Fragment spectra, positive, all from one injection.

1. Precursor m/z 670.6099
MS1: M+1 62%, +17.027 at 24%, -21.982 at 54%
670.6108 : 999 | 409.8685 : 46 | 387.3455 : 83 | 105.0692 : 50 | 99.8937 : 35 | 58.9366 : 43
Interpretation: Lipid Cer 42:2;O2 (C42H81NO3, [M+Na]+); chains and positions are not fixed. Another ion of the same compound would help confirm this. RT 14.5 min.
Assigned peaks: 670.6108: C42H81NNaO3+ (precursor); 105.0692: C8H9+

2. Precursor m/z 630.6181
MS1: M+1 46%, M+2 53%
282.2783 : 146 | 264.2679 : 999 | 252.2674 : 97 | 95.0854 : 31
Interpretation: [M+H-H2O]+ of Cer 18:1;O2/24:1, C42H81NO3 (rule-based lipid annotation). Double-bond positions are not determined. RT 14.5 min.
Assigned peaks: 282.2783: C18H36NO+; 264.2679: C18H34N+; 252.2674: C17H34N+

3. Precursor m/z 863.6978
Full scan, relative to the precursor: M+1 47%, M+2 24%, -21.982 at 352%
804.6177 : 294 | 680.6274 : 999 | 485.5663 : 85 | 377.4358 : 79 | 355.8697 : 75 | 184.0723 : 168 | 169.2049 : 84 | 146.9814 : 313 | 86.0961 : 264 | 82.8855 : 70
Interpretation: C49H97N2NaO6P+; most likely C49H97N2O6P as [M+Na]+. No structure assigned. Class: Sphingolipids. RT 14.5 min.
Assigned peaks: 146.9814: C2H5NaO4P+; 86.0961: C5H12N+

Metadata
Species: Homo sapiens
Mass spectrometer: Thermo Q Exactive Orbitrap
Run details: material: lung cancer cells; strain: A549; genotype: wild type; method: reversed phase C18, positive mode; time: 24 hours; sample source: A549 cell line
Data set: Compare lipid homeostasis in two distinct non-small cell lung cancer cell lines
Repository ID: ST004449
